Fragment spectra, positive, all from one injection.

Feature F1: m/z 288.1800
67.0543 | 25 <C5H7+>,
69.0697 | 30 <C5H9+>,
76.0391 | 100 <C2H6NO2+>,
79.0540 | 37 <C6H7+>,
81.0697 | 27 <C6H9+>,
85.1009 | 21 <C6H13+>,
93.0696 | 52 <C7H9+>,
95.0852 | 21 <C7H11+>,
99.0801 | 19 <C6H11O+>,
107.0853 | 25 <C8H11+>,
113.0956 | 35 <C7H13O+>,
135.1168 | 19 <C10H15+>,
149.1322 | 52 <C11H17+>,
153.1273 | 46 <C10H17O+>,
177.1271 | 22 <C12H17O+>,
195.1377 | 24 <C12H19O2+>,
228.1591 | 24 <C12H22NO3+>,
270.1695 | 90 <C14H24NO4+>
-> Ion C14H26NO5+, likely [M+H]+ of C14H25NO5; structure open. (p = 0.81). Eluted at 307 s.

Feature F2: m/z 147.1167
55.0545 | 6 <C4H7+>,
59.0056 | 3,
64.9274 | 6,
65.9031 | 3,
67.0542 | 9 <C5H7+>,
69.0699 | 6 <C5H9+>,
69.9303 | 3,
79.0541 | 12 <C6H7+>,
81.0697 | 5 <C6H9+>,
82.0106 | 3,
84.0806 | 6,
105.0698 | 71 <C8H9+>,
111.0618 | 3,
119.0599 | 3,
119.0855 | 73 <C9H11+>,
123.9644 | 26,
134.0016 | 3,
147.1167 | 100 <C11H15+ (precursor)>
-> The ion is C11H15+. (p = 1.00). Eluted at 311 s.

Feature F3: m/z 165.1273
67.0543 | 27 <C5H7+>,
69.0698 | 9 <C5H9+>,
79.0543 | 21 <C6H7+>,
81.0697 | 39 <C6H9+>,
91.0648 | 7,
93.0699 | 16 <C7H9+>,
95.0489 | 7 <C6H7O+>,
95.0854 | 11 <C7H11+>,
97.0647 | 14 <C6H9O+>,
105.0697 | 30 <C8H9+>,
107.0854 | 14 <C8H11+>,
109.0646 | 11 <C7H9O+>,
119.0853 | 33 <C9H11+>,
121.1012 | 38 <C9H13+>,
123.0803 | 8 <C8H11O+>,
123.1165 | 7 <C9H15+>,
147.1167 | 70 <C11H15+>,
165.1272 | 100 <C11H17O+ (precursor)>
-> The ion is C11H17O+. Class: Organooxygen compounds. Possibly formed in the source. (p = 1.00). Eluted at 311 s.

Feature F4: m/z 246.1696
50.0669 | 4,
81.0698 | 13 <C6H9+>,
91.0541 | 8 <C7H7+>,
105.0702 | 13 <C8H9+>,
107.0853 | 7 <C8H11+>,
119.0860 | 6 <C9H11+>,
123.1166 | 17 <C9H15+>,
147.1168 | 37 <C11H15+>,
165.1279 | 13 <C11H17O+>,
175.1105 | 8 <C12H15O+>,
228.0462 | 14,
229.1430 | 100 <C12H21O4+>
-> The ion is C12H24NO4+. (p = 1.00). Eluted at 312 s.

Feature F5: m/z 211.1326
55.0180 | 20 <C3H3O+>,
55.0544 | 18 <C4H7+>,
67.0542 | 44 <C5H7+>,
69.0698 | 17 <C5H9+>,
79.0541 | 28 <C6H7+>,
81.0697 | 100 <C6H9+>,
93.0698 | 22 <C7H9+>,
95.0855 | 19 <C7H11+>,
97.0645 | 22 <C6H9O+>,
105.0698 | 52 <C8H9+>,
107.0854 | 20 <C8H11+>,
119.0854 | 45 <C9H11+>,
121.1010 | 27 <C9H13+>,
123.1165 | 34 <C9H15+>,
147.1165 | 91 <C11H15+>,
157.1012 | 28 <C12H13+>,
165.1271 | 24 <C11H17O+>,
175.1117 | 28 <C12H15O+>
-> The ion is C12H19O3+. (p = 1.00). Eluted at 312 s.

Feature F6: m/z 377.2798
67.0542 | 29 <C5H7+>,
69.0698 | 16 <C5H9+>,
72.0808 | 56 <C4H10N+>,
79.0542 | 39 <C6H7+>,
81.0698 | 27 <C6H9+>,
93.0699 | 38 <C7H9+>,
95.0856 | 22 <C7H11+>,
101.0599 | 23 <C5H9O2+>,
105.0697 | 13 <C8H9+>,
107.0852 | 23 <C8H11+>,
109.1011 | 16 <C8H13+>,
117.0699 | 12 <C9H9+>,
119.0856 | 10 <C9H11+>,
121.1009 | 20 <C9H13+>,
147.0800 | 12 <C10H11O+>,
342.2426 | 23 <C22H32NO2+>,
359.2688 | 100 <C22H35N2O2+>,
377.2792 | 56 <C22H37N2O3+ (precursor)>
-> Ion C22H37N2O3+, likely [M+H]+ of C22H36N2O3; structure open. (p = 0.91). Eluted at 318 s.

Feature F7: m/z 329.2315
55.0544 | 15 <C4H7+>,
67.0542 | 30 <C5H7+>,
69.0698 | 15 <C5H9+>,
79.0541 | 20 <C6H7+>,
81.0697 | 40 <C6H9+>,
83.0853 | 9 <C6H11+>,
93.0698 | 24 <C7H9+>,
95.0854 | 27 <C7H11+>,
97.1010 | 9 <C7H13+>,
107.0853 | 14 <C8H11+>,
109.1010 | 16 <C8H13+>,
119.0855 | 9 <C9H11+>,
121.1011 | 17 <C9H13+>,
133.1009 | 10 <C10H13+>,
265.2156 | 8 <C17H29O2+>,
275.1998 | 41 <C18H27O2+>,
293.2105 | 100 <C18H29O3+>,
311.2210 | 21 <C18H31O4+>
-> The ion is C18H33O5+. (p = 1.00). Eluted at 319 s.

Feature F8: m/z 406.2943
55.0544 | 7 <C4H7+>,
74.0712 | 8,
81.0699 | 9 <C6H9+>,
93.0698 | 7 <C7H9+>,
95.0853 | 8 <C7H11+>,
105.0697 | 8 <C8H9+>,
107.0851 | 8 <C8H11+>,
119.0854 | 9 <C9H11+>,
133.1009 | 6 <C10H13+>,
145.1009 | 9 <C11H13+>,
157.1007 | 6 <C12H13+>,
159.1164 | 9 <C12H15+>,
197.1323 | 6 <C15H17+>,
211.1478 | 6 <C16H19+>,
335.2362 | 19 <C24H31O+>,
353.2461 | 45 <C24H33O2+>,
371.2569 | 100 <C24H35O3+>,
406.2934 | 8 <C24H40NO4+ (precursor)>
-> The ion is C24H40NO4+. (p = 1.00). Eluted at 324 s.

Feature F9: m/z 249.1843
55.0544 | 13 <C4H7+>,
67.0542 | 37 <C5H7+>,
69.0696 | 8 <C5H9+>,
79.0540 | 48 <C6H7+>,
81.0697 | 29 <C6H9+>,
83.0852 | 11 <C6H11+>,
93.0697 | 56 <C7H9+>,
95.0853 | 24 <C7H11+>,
105.0697 | 10 <C8H9+>,
107.0853 | 33 <C8H11+>,
109.1013 | 8 <C8H13+>,
119.0855 | 13 <C9H11+>,
121.1010 | 64 <C9H13+>,
133.1010 | 15 <C10H13+>,
135.1165 | 19 <C10H15+>,
137.0957 | 13 <C9H13O+>,
231.1735 | 9 <C16H23O+>,
249.1842 | 100 <C16H25O2+ (precursor)>
-> The ion is C16H25O2+. (p = 1.00). Eluted at 327 s.

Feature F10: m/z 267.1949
55.0543 | 20 <C4H7+>,
67.0541 | 37 <C5H7+>,
69.0698 | 16 <C5H9+>,
79.0540 | 36 <C6H7+>,
81.0697 | 42 <C6H9+>,
83.0854 | 30 <C6H11+>,
93.0697 | 45 <C7H9+>,
95.0853 | 30 <C7H11+>,
107.0852 | 30 <C8H11+>,
119.0853 | 18 <C9H11+>,
121.1009 | 48 <C9H13+>,
133.1010 | 30 <C10H13+>,
135.1164 | 19 <C10H15+>,
137.0958 | 30 <C9H13O+>,
151.1115 | 31 <C10H15O+>,
231.1738 | 20 <C16H23O+>,
249.1843 | 100 <C16H25O2+>,
267.1950 | 43 <C16H27O3+ (precursor)>
-> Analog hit: FA 18:2;O3 | [M+H-2H2O]+ | delta -26.0157 | -C2H2. 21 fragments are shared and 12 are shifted. Ion formula C16H27O3+. The link is tentative. Eluted at 328 s.

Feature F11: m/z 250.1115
67.0541 | 10 <C5H7+>,
69.0698 | 28 <C5H9+>,
79.0540 | 12 <C6H7+>,
81.0698 | 9 <C6H9+>,
93.0696 | 13 <C7H9+>,
94.0730 | 4,
95.0853 | 6 <C7H11+>,
105.0697 | 3,
107.0853 | 10 <C8H11+>,
121.1009 | 16,
122.1045 | 7,
134.0458 | 19 <C5H4N5+>,
135.1165 | 5,
147.1162 | 3,
165.0227 | 5 <C6H5N4S+>,
182.0492 | 100 <C6H8N5S+>,
194.0492 | 12 <C7H8N5S+>,
250.1114 | 62 <C11H16N5S+ (precursor)>
-> Ion C11H16N5S+, likely [M+H]+ of C11H15N5S; structure open. (p = 0.95). Eluted at 329 s.
Chance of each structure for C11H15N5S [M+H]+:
- 52% N-(3-methylbut-2-enyl)-2-methylsulfanyl-7H-purin-6-amine, CSc1nc(NCC=C(C)C)c2[nH]cnc2n1
- 48% other

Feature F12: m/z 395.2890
67.0543 | 22 <C5H7+>,
69.0698 | 8 <C5H9+>,
70.0650 | 100 <C4H8N+>,
79.0540 | 9 <C6H7+>,
81.0697 | 24 <C6H9+>,
87.0915 | 31 <C4H11N2+>,
88.0755 | 16 <C4H10NO+>,
105.0696 | 9 <C8H9+>,
109.1010 | 7 <C8H13+>,
129.0696 | 12 <C10H9+>,
147.0804 | 14 <C10H11O+>,
175.0750 | 7 <C11H11O2+>,
271.1197 | 11,
272.1268 | 10,
330.2412 | 13 <C21H32NO2+>,
359.2676 | 34 <C22H35N2O2+>,
377.2791 | 85 <C22H37N2O3+>,
395.2887 | 45 <C22H39N2O4+ (precursor)>
-> The ion is C22H39N2O4+. (p = 0.97). Eluted at 330 s.

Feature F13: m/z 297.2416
55.0544 | 29 <C4H7+>,
67.0542 | 66 <C5H7+>,
69.0698 | 38 <C5H9+>,
79.0540 | 25 <C6H7+>,
81.0697 | 86 <C6H9+>,
84.0805 | 15,
93.0697 | 35 <C7H9+>,
95.0854 | 74 <C7H11+>,
97.1011 | 14 <C7H13+>,
107.0852 | 22 <C8H11+>,
109.1011 | 37 <C8H13+>,
121.1009 | 23 <C9H13+>,
123.1166 | 17 <C9H15+>,
126.0550 | 12,
135.1163 | 16 <C10H15+>,
261.2207 | 25 <C18H29O+>,
279.2310 | 100 <C18H31O2+>,
297.2421 | 20 <C18H33O3+ (precursor)>
-> Lipid FA 18:2;O (C18H32O3, [M+H]+), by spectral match. Eluted at 331 s.

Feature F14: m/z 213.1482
55.0543 | 21 <C4H7+>,
67.0542 | 86 <C5H7+>,
69.0699 | 25 <C5H9+>,
70.0651 | 12,
71.0491 | 13 <C4H7O+>,
79.0540 | 38 <C6H7+>,
81.0697 | 100 <C6H9+>,
83.0852 | 28 <C6H11+>,
88.0754 | 29,
93.0698 | 58 <C7H9+>,
95.0852 | 23 <C7H11+>,
107.0853 | 37 <C8H11+>,
121.1011 | 13 <C9H13+>,
133.1012 | 21 <C10H13+>,
135.1165 | 13 <C10H15+>,
149.1322 | 38 <C11H17+>,
159.1166 | 19 <C12H15+>,
195.1380 | 18 <C12H19O2+>
-> Level 4: C12H21O3+. Eluted at 333 s.

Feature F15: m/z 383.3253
55.0544 | 9 <C4H7+>,
67.0542 | 13 <C5H7+>,
69.0696 | 5 <C5H9+>,
70.0650 | 11 <C4H8N+>,
72.0806 | 66 <C4H10N+>,
73.0647 | 3,
79.0541 | 7 <C6H7+>,
81.0698 | 12 <C6H9+>,
93.0697 | 7 <C7H9+>,
95.0853 | 9 <C7H11+>,
105.0697 | 5 <C8H9+>,
107.0854 | 3,
109.1010 | 4 <C8H13+>,
119.0853 | 5 <C9H11+>,
133.1008 | 3,
348.2888 | 28 <C22H38NO2+>,
365.3151 | 100 <C22H41N2O2+>,
383.3253 | 4 <C22H43N2O3+ (precursor)>
-> Ion C22H43N2O3+, likely [M+H]+ of C22H42N2O3; structure open. (p = 0.99). Eluted at 334 s.

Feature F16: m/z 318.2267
55.0544 | 12 <C4H7+>,
67.0542 | 28 <C5H7+>,
79.0540 | 13 <C6H7+>,
81.0697 | 47 <C6H9+>,
93.0698 | 17 <C7H9+>,
95.0854 | 52 <C7H11+>,
107.0854 | 12 <C8H11+>,
109.1011 | 32 <C8H13+>,
119.0853 | 12 <C9H11+>,
135.1166 | 13 <C10H15+>,
139.0751 | 30 <C8H11O2+>,
145.1009 | 12 <C11H13+>,
153.0907 | 17 <C9H13O2+>,
201.1638 | 22 <C15H21+>,
219.1743 | 22 <C15H23O+>,
237.1845 | 100 <C15H25O2+>,
265.1795 | 40 <C16H25O3+>,
283.1892 | 35 <C16H27O4+>
-> Ion C16H32NO5+, likely [M+NH4]+ of C16H28O5; structure open. (p = 0.97). Eluted at 336 s.

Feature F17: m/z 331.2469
55.0544 | 37 <C4H7+>,
67.0542 | 62 <C5H7+>,
69.0697 | 60 <C5H9+>,
79.0540 | 50 <C6H7+>,
81.0697 | 72 <C6H9+>,
83.0853 | 19 <C6H11+>,
93.0697 | 53 <C7H9+>,
95.0853 | 55 <C7H11+>,
97.1009 | 32 <C7H13+>,
105.0697 | 21 <C8H9+>,
107.0853 | 38 <C8H11+>,
109.1009 | 27 <C8H13+>,
121.1010 | 46 <C9H13+>,
123.0804 | 22,
125.0965 | 18 <C8H13O+>,
135.1164 | 35 <C10H15+>,
277.2153 | 100 <C18H29O2+>,
295.2256 | 92 <C18H31O3+>
-> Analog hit: FA 18:2;O | [M+H]+ | delta +34.0055 | +H2O2. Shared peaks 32, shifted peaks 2. Formula C18H34O5, [M+H]+. Probably two hydroxyls across a double bond; the site is not known. Treat the relationship as a lead only. Eluted at 336 s.

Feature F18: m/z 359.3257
55.0544 | 15 <C4H7+>,
57.0700 | 5 <C4H9+>,
67.0542 | 12 <C5H7+>,
69.0698 | 10 <C5H9+>,
72.0806 | 80 <C4H10N+>,
79.0540 | 6 <C6H7+>,
81.0697 | 22 <C6H9+>,
93.0696 | 7 <C7H9+>,
95.0853 | 20 <C7H11+>,
97.1009 | 5 <C7H13+>,
109.0647 | 4 <C7H9O+>,
109.1010 | 13 <C8H13+>,
121.1011 | 5 <C9H13+>,
306.2778 | 6 <C20H36NO+>,
324.2889 | 60 <C20H38NO2+>,
341.3152 | 64 <C20H41N2O2+>,
342.2986 | 5 <C20H40NO3+>,
359.3258 | 100 <C20H43N2O3+ (precursor)>
-> Ion C20H43N2O3+, likely [M+H]+ of C20H42N2O3; structure open. (p = 0.96). Eluted at 337 s.
Chance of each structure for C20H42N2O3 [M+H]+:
- 9% NCCCCNC(=O)CCCCCCCCC(O)CCCCCCO (in silico)
- 7% NCCCCNC(=O)CCCCCCCC(O)CCCCCCCO (in silico)
- 84% other

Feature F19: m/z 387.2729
55.0544 | 19 <C4H7+>,
67.0542 | 45 <C5H7+>,
69.0698 | 16 <C5H9+>,
71.0854 | 13 <C5H11+>,
79.0541 | 13 <C6H7+>,
81.0698 | 29 <C6H9+>,
83.0853 | 13 <C6H11+>,
93.0696 | 23 <C7H9+>,
95.0853 | 16 <C7H11+>,
97.1011 | 18 <C7H13+>,
99.0802 | 17 <C6H11O+>,
105.0696 | 13 <C8H9+>,
107.0853 | 18 <C8H11+>,
109.1009 | 17 <C8H13+>,
121.1009 | 11 <C9H13+>,
151.1116 | 11 <C10H15O+>,
277.2152 | 54 <C18H29O2+>,
295.2261 | 100 <C18H31O3+>
-> Ion C21H39O6+, likely [M+H]+ of C21H38O6; structure open. (p = 0.91). Eluted at 339 s.

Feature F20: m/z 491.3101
55.0543 | 10 <C4H7+>,
67.0542 | 8 <C5H7+>,
69.0699 | 10 <C5H9+>,
81.0698 | 16 <C6H9+>,
82.0648 | 22 <C5H8N+>,
84.0806 | 100 <C5H10N+>,
93.0697 | 13 <C7H9+>,
95.0853 | 13 <C7H11+>,
121.0645 | 7 <C8H9O+>,
128.0704 | 21 <C6H10NO2+>,
128.1068 | 14 <C7H14NO+>,
130.0861 | 26 <C6H12NO2+>,
166.1586 | 7 <C11H20N+>,
183.1851 | 12 <C11H23N2+>,
255.1696 | 19 <C13H23N2O3+>,
410.2620 | 7,
473.3000 | 88 <C27H41N2O5+>,
491.3069 | 33 <C27H43N2O6+ (precursor)>
-> The ion is C27H43N2O6+. (p = 0.97). Eluted at 340 s.

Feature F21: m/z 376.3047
57.0701 | 8 <C4H9+>,
67.0541 | 26 <C5H7+>,
69.0697 | 9 <C5H9+>,
79.0540 | 7 <C6H7+>,
81.0697 | 35 <C6H9+>,
85.1010 | 10 <C6H13+>,
95.0853 | 32 <C7H11+>,
105.0699 | 8 <C8H9+>,
107.0852 | 8 <C8H11+>,
109.1008 | 7 <C8H13+>,
113.0958 | 10 <C7H13O+>,
121.1010 | 8 <C9H13+>,
123.1166 | 9 <C9H15+>,
149.1325 | 7 <C11H17+>,
261.2209 | 8 <C18H29O+>,
279.2312 | 100 <C18H31O2+>,
297.2413 | 51 <C18H33O3+>,
315.2507 | 9
-> Ion C20H42NO5+, likely [M+NH4]+ of C20H38O5; structure open. (p = 0.92). Eluted at 341 s.

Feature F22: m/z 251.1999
55.0544 | 30 <C4H7+>,
59.0492 | 26 <C3H7O+>,
67.0542 | 83 <C5H7+>,
69.0697 | 24 <C5H9+>,
79.0542 | 24 <C6H7+>,
81.0697 | 96 <C6H9+>,
83.0853 | 12 <C6H11+>,
93.0698 | 30 <C7H9+>,
95.0853 | 81 <C7H11+>,
107.0854 | 20 <C8H11+>,
109.1010 | 65 <C8H13+>,
121.1010 | 19 <C9H13+>,
123.1164 | 23 <C9H15+>,
135.1166 | 11 <C10H15+>,
159.1159 | 10,
215.1796 | 18 <C16H23+>,
233.1891 | 24 <C16H25O+>,
251.2003 | 100 <C16H27O2+ (precursor)>
-> The ion is C16H27O2+. Class: Fatty Acyls. (p = 1.00). Eluted at 342 s.

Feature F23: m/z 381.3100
55.0544 | 10 <C4H7+>,
67.0542 | 6 <C5H7+>,
69.0698 | 29 <C5H9+>,
72.0806 | 47 <C4H10N+>,
79.0540 | 7 <C6H7+>,
81.0697 | 7 <C6H9+>,
83.0853 | 11 <C6H11+>,
93.0698 | 6 <C7H9+>,
105.0694 | 7 <C8H9+>,
123.0802 | 7 <C8H11O+>,
135.0803 | 11 <C9H11O+>,
151.0752 | 15 <C9H11O2+>,
163.0749 | 15 <C10H11O2+>,
275.2007 | 7,
292.2265 | 12 <C18H30NO2+>,
346.2728 | 21 <C22H36NO2+>,
363.2993 | 100 <C22H39N2O2+>,
381.3098 | 45 <C22H41N2O3+ (precursor)>
-> Best ion formula, uncertain: C22H41N2O3+. (p = 0.56). Eluted at 343 s.

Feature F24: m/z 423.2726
67.0542 | 10 <C5H7+>,
79.0540 | 9 <C6H7+>,
81.0697 | 17 <C6H9+>,
93.0697 | 23 <C7H9+>,
95.0853 | 27 <C7H11+>,
105.0698 | 15 <C8H9+>,
107.0853 | 20 <C8H11+>,
119.0856 | 12 <C9H11+>,
121.1010 | 11 <C9H13+>,
133.1011 | 13 <C10H13+>,
135.1168 | 11 <C10H15+>,
145.1012 | 17 <C11H13+>,
147.1165 | 11 <C11H15+>,
159.1165 | 9 <C12H15+>,
341.2465 | 17 <C23H33O2+>,
351.2308 | 12 <C24H31O2+>,
405.2623 | 100 <C24H37O5+>,
423.2739 | 14 <C24H39O6+ (precursor)>
-> Ion C24H39O6+, likely [M+H]+ of C24H38O6; structure open. (p = 0.92). Eluted at 347 s.

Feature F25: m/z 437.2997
55.0544 | 24 <C4H7+>,
67.0542 | 6 <C5H7+>,
81.0697 | 7 <C6H9+>,
83.0854 | 14 <C6H11+>,
84.0806 | 34 <C5H10N+>,
93.0697 | 7 <C7H9+>,
97.1010 | 20 <C7H13+>,
125.0959 | 12 <C8H13O+>,
134.0960 | 9 <C9H12N+>,
138.1275 | 12 <C9H16N+>,
204.1743 | 100 <C14H22N+>,
222.1840 | 6 <C14H24NO+>,
267.2061 | 67 <C15H27N2O2+>,
276.1949 | 34 <C17H26NO2+>,
321.2169 | 6 <C18H29N2O3+>,
339.2266 | 12 <C18H31N2O4+>,
419.2893 | 12 <C24H39N2O4+>,
437.2995 | 83 <C24H41N2O5+ (precursor)>
-> Ion C24H41N2O5+, likely [M+H]+ of C24H40N2O5; structure open. (p = 0.89). Eluted at 349 s.

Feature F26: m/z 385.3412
55.0544 | 16 <C4H7+>,
67.0541 | 14 <C5H7+>,
69.0698 | 12 <C5H9+>,
72.0806 | 100 <C4H10N+>,
73.0646 | 7 <C4H9O+>,
79.0539 | 6 <C6H7+>,
81.0697 | 21 <C6H9+>,
83.0854 | 8 <C6H11+>,
93.0697 | 15 <C7H9+>,
95.0852 | 14 <C7H11+>,
98.0598 | 6 <C5H8NO+>,
107.0852 | 8 <C8H11+>,
109.1010 | 11 <C8H13+>,
121.1009 | 8 <C9H13+>,
135.1157 | 5 <C10H15+>,
350.3040 | 55 <C22H40NO2+>,
367.3307 | 94 <C22H43N2O2+>,
385.3415 | 77 <C22H45N2O3+ (precursor)>
-> Ion C22H45N2O3+, likely [M+H]+ of C22H44N2O3; structure open. (p = 0.99). Eluted at 351 s.

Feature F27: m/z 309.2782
55.0543 | 25 <C4H7+>,
59.0491 | 25 <C3H7O+>,
67.0542 | 35 <C5H7+>,
69.0698 | 74 <C5H9+>,
71.0489 | 16 <C4H7O+>,
79.0540 | 20 <C6H7+>,
81.0697 | 77 <C6H9+>,
83.0853 | 39 <C6H11+>,
93.0696 | 40 <C7H9+>,
95.0853 | 100 <C7H11+>,
107.0852 | 28 <C8H11+>,
109.1011 | 32 <C8H13+>,
111.0801 | 76 <C7H11O+>,
121.1011 | 21 <C9H13+>,
123.1170 | 22 <C9H15+>,
149.1322 | 20 <C11H17+>,
291.2679 | 20 <C20H35O+>,
309.2784 | 22 <C20H37O2+ (precursor)>
-> The ion is C20H37O2+. (p = 1.00). Eluted at 354 s.

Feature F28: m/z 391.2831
79.0541 | 23 <C6H7+>,
81.0697 | 29 <C6H9+>,
93.0697 | 32 <C7H9+>,
95.0853 | 34 <C7H11+>,
105.0697 | 28 <C8H9+>,
107.0854 | 49 <C8H11+>,
119.0853 | 34 <C9H11+>,
121.1008 | 27 <C9H13+>,
133.1009 | 31 <C10H13+>,
145.1009 | 29 <C11H13+>,
147.1164 | 37 <C11H15+>,
159.1170 | 34 <C12H15+>,
201.1630 | 19 <C15H21+>,
215.1791 | 83 <C16H23+>,
309.2562 | 27 <C23H33+>,
327.2670 | 100 <C23H35O+>,
355.2622 | 70 <C24H35O2+>,
373.2719 | 83 <C24H37O3+>
-> The ion is C24H39O4+. (p = 1.00). Eluted at 358 s.

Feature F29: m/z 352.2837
85.0645 | 14 <C5H9O+>,
93.0698 | 8 <C7H9+>,
105.0695 | 8 <C8H9+>,
107.0854 | 14 <C8H11+>,
119.0853 | 9 <C9H11+>,
121.1012 | 10 <C9H13+>,
133.1009 | 17 <C10H13+>,
135.1170 | 8 <C10H15+>,
145.1008 | 10 <C11H13+>,
147.1165 | 14 <C11H15+>,
151.1114 | 12 <C10H15O+>,
159.1165 | 12 <C12H15+>,
161.1322 | 13 <C12H17+>,
173.1324 | 11 <C13H17+>,
281.2260 | 24 <C21H29+>,
299.2363 | 62 <C21H31O+>,
317.2466 | 100 <C21H33O2+>,
352.2841 | 29 <C21H38NO3+ (precursor)>
-> Ion C21H38NO3+, likely [M+NH4]+ of C21H34O3; structure open. Class: Steroids and steroid derivatives. (p = 0.91). Eluted at 360 s.
Chance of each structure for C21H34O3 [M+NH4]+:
- 14% 5alpha-pregnan-3alpha,11beta-diol-20-one, CC(=O)C1CCC2C3CCC4CC(O)CCC4(C)C3C(O)CC12C
- 10% CC(=O)C1CCC2C3CC(O)C4CC(O)CCC4(C)C3CCC12C
- 4% 3alpha,12alpha-Dihydroxy-5beta-pregnan-20-one, CC(=O)C1CCC2C3CCC4CC(O)CCC4(C)C3CC(O)C12C
- 4% CC(=O)C1(O)CCC2C3CCC4CC(O)CCC4(C)C3CCC21C
- 68% other

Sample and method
Organism or sample type: Mus musculus
Mass spectrometer: Q Exactive
Study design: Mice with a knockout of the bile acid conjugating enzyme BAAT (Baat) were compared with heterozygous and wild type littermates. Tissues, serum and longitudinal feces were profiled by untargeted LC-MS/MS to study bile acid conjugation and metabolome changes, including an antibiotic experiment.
Genotype: wild type
Material: feces
Extract: 70% methanol
Dataset: BAAT knockout mouse metabolome
